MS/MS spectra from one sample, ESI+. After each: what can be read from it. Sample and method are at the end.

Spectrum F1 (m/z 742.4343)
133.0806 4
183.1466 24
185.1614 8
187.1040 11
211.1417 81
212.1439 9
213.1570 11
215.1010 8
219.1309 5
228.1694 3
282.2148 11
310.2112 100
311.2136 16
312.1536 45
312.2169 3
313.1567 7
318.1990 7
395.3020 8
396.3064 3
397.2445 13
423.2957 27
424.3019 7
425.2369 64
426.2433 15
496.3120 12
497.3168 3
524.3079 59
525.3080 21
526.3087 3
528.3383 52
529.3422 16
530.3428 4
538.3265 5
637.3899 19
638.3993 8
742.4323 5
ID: C34H60N7O11+; most likely C34H59N7O11 as [M+H]+. No structure assigned. Retention 220 s.
Fragment ions: 215.1010: C9H15N2O4+; 310.2112: C16H28N3O3+; 318.1990: C14H28N3O5+; 637.3899: C31H53N6O8+; 742.4323: C34H60N7O11+ (precursor)

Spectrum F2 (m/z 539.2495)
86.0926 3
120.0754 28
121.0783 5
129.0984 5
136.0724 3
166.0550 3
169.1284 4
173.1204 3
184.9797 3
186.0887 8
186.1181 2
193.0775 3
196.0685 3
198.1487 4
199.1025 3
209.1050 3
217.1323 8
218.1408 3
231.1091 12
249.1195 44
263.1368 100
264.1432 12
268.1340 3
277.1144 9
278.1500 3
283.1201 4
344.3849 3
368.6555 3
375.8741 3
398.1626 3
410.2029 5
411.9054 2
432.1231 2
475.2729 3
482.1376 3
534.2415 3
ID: C28H35N4O7+; most likely C28H34N4O7 as [M+H]+. No structure assigned. Retention 243 s.
Fragment ions: 120.0754: C3H10N3O2+; 217.1323: C13H17N2O+; 231.1091: C8H15N4O4+; 249.1195: C8H17N4O5+; 263.1368: C14H19N2O3+; 264.1432: C11H22NO6+; 277.1144: C9H17N4O6+
Chance of each structure for C28H34N4O7 [M+H]+: 0.19 NC(CCC(=O)O)C(=O)NC(Cc1ccccc1)C(=O)N1CCCC1C(=O)NC(Cc1ccccc1)C(=O)O (in silico); 0.03 NC(CCC(=O)NC(Cc1ccccc1)C(=O)N1CCCC1C(=O)NC(Cc1ccccc1)C(=O)O)C(=O)O (in silico); 0.78 other

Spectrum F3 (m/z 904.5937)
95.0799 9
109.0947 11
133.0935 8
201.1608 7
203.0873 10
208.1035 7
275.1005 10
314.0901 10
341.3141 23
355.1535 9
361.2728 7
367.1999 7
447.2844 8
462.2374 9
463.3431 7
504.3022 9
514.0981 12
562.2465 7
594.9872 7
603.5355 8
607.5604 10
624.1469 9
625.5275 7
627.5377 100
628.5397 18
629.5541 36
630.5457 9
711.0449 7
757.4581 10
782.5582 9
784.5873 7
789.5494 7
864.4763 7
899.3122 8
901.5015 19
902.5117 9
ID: [M+NH4]+ of PI 38:4, C47H83O13P (rule-based lipid annotation). Only the total of carbons and double bonds is known. Retention 426 s.
Fragment ions: 361.2728: C23H37O3+; 367.1999: C20H32O4P+; 603.5355: C39H71O4+; 627.5377: C41H71O4+; 629.5541: C41H73O4+; 630.5457: C40H72NO4+

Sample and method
Source: Homo sapiens
Mass spectrometer: maXis
Sample metadata: clinical group: cystic fibrosis; extract: ethyl acetate and methanol; material: sputum; method: Bruker maXis Impact II, C18 reversed-phase LC-MS/MS
Data set: Longitudinal CF Sputum Samples
MassIVE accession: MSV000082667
